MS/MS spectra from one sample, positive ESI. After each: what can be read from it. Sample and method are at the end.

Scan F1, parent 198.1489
MAJOR (over 20%): [81.0698 [C6H9+], 116.1070 [C6H14NO+], 198.1489 [precursor]]
MINOR (up to 20%): [79.0541 [C6H7+], 82.0652, 96.0807, 98.0964 [C6H12N+], 99.0804 [C6H11O+], 100.0757 [C5H10NO+], 114.0914 [C6H12NO+], 124.0756, 142.0863 [C7H12NO2+], 153.1023, 153.9113, 154.1343, 169.9059, 169.9300, 170.1174, 170.9139, 171.9218, 177.9348, 179.9154, 180.1019, 180.1382 [C11H18NO+], 180.9349, 181.9174, 185.9011, 193.9300, 195.9459]
Annotation: Ion C11H20NO2+, likely [M+H]+ of C11H19NO2; structure open. Elutes at 32.7 min.
Candidates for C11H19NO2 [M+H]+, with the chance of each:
  13% C=CCCC(=O)NCCCCCC=O (in silico)
  9% N-(3-hydroxy-2,2-dimethylcyclobutyl)-3-methylbut-2-enamide, CC(C)=CC(=O)NC1CC(O)C1(C)C
  3% N-(4-hydroxycyclohexyl)-3-methylbut-2-enamide, CC(C)=CC(=O)NC1CCC(O)CC1
  75% none of these

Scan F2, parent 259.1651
MAJOR (over 20%): [114.0914 [C6H12NO+], 242.1386 [C12H20NO4+]]
MINOR (up to 20%): [111.0441, 128.0707 [C6H10NO2+], 214.1438, 224.1282 [C12H18NO3+], 241.1548 [C12H21N2O3+]]
Annotation: Ion C12H23N2O4+, likely [M+H]+ of C12H22N2O4; structure open. Elutes at 32.6 min.
Candidates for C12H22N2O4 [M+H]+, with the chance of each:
  12% NC(=O)CCCCC(=O)NCCCCCC(=O)O (in silico)
  88% none of these

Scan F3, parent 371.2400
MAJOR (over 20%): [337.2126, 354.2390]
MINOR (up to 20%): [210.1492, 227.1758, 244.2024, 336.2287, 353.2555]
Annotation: Not annotated. Elutes at 32.5 min.

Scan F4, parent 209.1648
MAJOR (over 20%): [100.1120 [C6H14N+], 127.0866 [C6H11N2O+], 139.0866 [C7H11N2O+], 209.1648 [precursor]]
MINOR (up to 20%): [82.0650 [C5H8N+], 83.0855 [C6H11+], 84.0807, 96.0807 [C6H10N+], 98.0965, 110.0600 [C6H8NO+], 122.0601, 126.0913, 162.1279, 164.1434, 166.1591, 180.1384, 181.1417, 190.9331, 192.1383 [C12H18NO+]]
Annotation: The ion is C12H21N2O+. Elutes at 32.8 min.

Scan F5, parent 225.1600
MAJOR (over 20%): [98.0964 [C6H12N+], 208.1332 [C12H18NO2+]]
MINOR (up to 20%): [96.0808, 105.0335 [C7H5O+], 128.0706, 143.1179, 147.0441, 164.1435, 180.1382, 196.1332 [C11H18NO2+], 197.1649 [C11H21N2O+], 198.1488, 207.1207, 207.1492 [C12H19N2O+], 225.1599 [precursor]]
Annotation: The ion is C12H21N2O2+. Elutes at 32.5 min.

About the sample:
Source given for the study: environmental samples
MS platform: LTQ Orbitrap Velos Pro
Sample metadata: health: hydraulic fracturing impacted; material: stream water; setting: Laurel stream; microcosm type: abiotic; treatment: DBNPA biocide; time: day 0
Project: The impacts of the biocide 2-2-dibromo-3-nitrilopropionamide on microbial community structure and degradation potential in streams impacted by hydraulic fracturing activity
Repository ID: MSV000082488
